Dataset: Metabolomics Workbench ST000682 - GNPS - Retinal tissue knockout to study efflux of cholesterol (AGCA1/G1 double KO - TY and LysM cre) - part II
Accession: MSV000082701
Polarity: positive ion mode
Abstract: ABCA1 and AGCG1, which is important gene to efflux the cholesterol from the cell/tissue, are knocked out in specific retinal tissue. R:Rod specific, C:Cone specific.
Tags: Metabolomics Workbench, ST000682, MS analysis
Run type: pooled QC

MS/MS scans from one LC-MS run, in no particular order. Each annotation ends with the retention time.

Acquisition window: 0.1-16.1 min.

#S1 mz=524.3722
104.1073 = 3 <C5H14NO+>
124.9997 = 1
184.0727 = 22 <C5H15NO4P+>
258.1089 = 1
283.1746 = 3
341.3074 = 1
479.3965 = 2
496.4202 = 12
502.3800 = 18
506.3602 = 8 <C26H53NO6P+ loss of H2O>
522.7026 = 1
524.3704 = 100 <C26H55NO7P+ (precursor)>
lysophosphatidylcholine; LPC 18:0; C26H54NO7P; [M+H]+. tR 2.42 min.

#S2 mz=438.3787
89.0607 = 13
133.0860 = 27
151.0963 = 3
177.1116 = 8
195.1221 = 5 <C8H19O5+>
239.1490 = 100 <C10H23O6+ loss of C13H29N>
377.3275 = 5 <C21H45O5+ loss of C2H7NO>
394.3546 = 2
399.3105 = 34
421.3534 = 53 <C23H49O6+ loss of NH3>
438.3792 = 88 <C23H52NO6+ (precursor)>
Likely formula C23H48O6 ([M+NH4]+, ion C23H52NO6+). Class: Organooxygen compounds. tR 2.14 min.
Ranked candidates for C23H48O6 [M+NH4]+: 2-[2-[2-[2-(2-tridecoxyethoxy)ethoxy]ethoxy]ethoxy]ethanol, CCCCCCCCCCCCCOCCOCCOCCOCCOCCO 0.20; CCCCCCCCCCCC(C)OCCOCCOCCOCCOCCO (in silico) 0.08; CC(C)CC(C)CCCC(C)CCOCCOCCOCCOCCOCCO 0.03; none of these 0.69

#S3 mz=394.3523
89.0604 = 13
133.0860 = 20
151.0962 = 4 <C6H15O4+>
177.1121 = 7
195.1230 = 100 <C8H19O5+ loss of C13H29N>
377.3276 = 51 <C21H45O5+ loss of NH3>
394.3536 = 27 <C21H48NO5+ (precursor)>
Likely formula C21H44O5 ([M+NH4]+, ion C21H48NO5+). Class: Organooxygen compounds. tR 2.14 min.
Ranked candidates for C21H44O5 [M+NH4]+: 2-[2-[2-(2-tridecoxyethoxy)ethoxy]ethoxy]ethanol, CCCCCCCCCCCCCOCCOCCOCCOCCO 0.26; 2-[2-[2-[2-(11-methyldodecoxy)ethoxy]ethoxy]ethoxy]ethanol, CC(C)CCCCCCCCCCOCCOCCOCCOCCO 0.03; none of these 0.71

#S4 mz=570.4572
89.0605 = 4 <C4H9O2+>
133.0860 = 10 <C6H13O3+>
177.1120 = 7 <C8H17O4+>
184.0734 = 4
221.1380 = 2 <C10H21O5+>
265.1642 = 1
283.1747 = 2
327.2027 = 2 <C14H31O8+>
371.2288 = 42 <C16H35O9+ loss of C13H29N>
492.3467 = 3
510.3571 = 32
512.3604 = 4
553.4331 = 6 <C29H61O9+ loss of NH3>
568.4097 = 3
568.6438 = 1
570.4580 = 100 <C29H64NO9+ (precursor)>
Likely formula C29H60O9 ([M+NH4]+, ion C29H64NO9+). tR 1.86 min.
Ranked candidates for C29H60O9 [M+NH4]+: CCCCCCCCCCCC(C)OCCOCCOCCOCCOCCOCCOCCOCCO 0.23; CCCCCCCCCCCCCOCCOCCOCCOCCOCCOCCOCCOCCO 0.06; CCCCCCC(CCCCCC)OCCOCCOCCOCCOCCOCCOCCOCCO (in silico) 0.03; none of these 0.68

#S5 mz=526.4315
89.0605 = 5
133.0859 = 14
177.1120 = 8
221.1378 = 2
239.1479 = 2
283.1756 = 3 <C12H27O7+>
327.2018 = 58 <C14H31O8+ loss of C13H29N>
509.1852 = 2
509.4054 = 12 <C27H57O8+ loss of NH3>
524.7593 = 1
526.4314 = 100 <C27H60NO8+ (precursor)>
Likely formula C27H56O8 ([M+NH4]+, ion C27H60NO8+). Class: Organooxygen compounds. tR 1.93 min.

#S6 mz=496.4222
89.0604 = 6
133.0858 = 14
177.1116 = 9
195.1220 = 2
239.1477 = 2
283.1751 = 67 <C12H27O7+>
341.3058 = 4
342.3733 = 2
479.3937 = 19 <C26H55O7+ loss of NH3>
482.3224 = 6
496.4206 = 100 <C26H58NO7+ (precursor)>
Likely formula C26H54O7 ([M+NH4]+, ion C26H58NO7+). tR 2.41 min.
Ranked candidates for C26H54O7 [M+NH4]+: 3,6,9,12,15,18-Hexaoxadotriacontan-1-ol, CCCCCCCCCCCCCCOCCOCCOCCOCCOCCOCCO 0.30; CCCCCCCCCCCCC(C)OCCOCCOCCOCCOCCOCCO (in silico) 0.07; none of these 0.63

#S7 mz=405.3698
59.0620 = 26
133.0845 = 3
151.0957 = 93 <C6H15O4+>
347.3152 = 100 <C20H43O4+ loss of C2H6N2>
364.1783 = 2
364.3429 = 74
387.3280 = 2
The ion is C22H49N2O4+. This ion alone may not settle the call. tR 2.72 min.

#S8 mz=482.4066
89.0602 = 8
133.0855 = 18
177.1117 = 10
195.1216 = 2
239.1482 = 3
283.1753 = 75 <C12H27O7+ loss of C13H29N>
420.3111 = 2
465.3791 = 28 <C25H53O7+ loss of NH3>
482.4052 = 100 <C25H56NO7+ (precursor)>
Likely formula C25H52O7 ([M+NH4]+, ion C25H56NO7+). Class: Organooxygen compounds. tR 2.10 min.
Ranked candidates for C25H52O7 [M+NH4]+: CCCCCCCCCCCCCOCCOCCOCCOCCOCCOCCO 0.22; CCCCCCCCCCCC(C)OCCOCCOCCOCCOCCOCCO (in silico) 0.10; none of these 0.68

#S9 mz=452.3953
89.0602 = 10
133.0857 = 22
151.0958 = 3
177.1118 = 7
195.1221 = 3
239.1488 = 100 <C10H23O6+>
435.3673 = 39 <C24H51O6+ loss of NH3>
452.3944 = 84 <C24H54NO6+ (precursor)>
Likely formula C24H50O6 ([M+NH4]+, ion C24H54NO6+). Class: Organooxygen compounds. tR 2.45 min.
Ranked candidates for C24H50O6 [M+NH4]+: CCCCCCCCCCCCCCOCCOCCOCCOCCOCCO 0.43; CCCCCCCCCCCCC(C)OCCOCCOCCOCCOCCO (in silico) 0.05; none of these 0.52
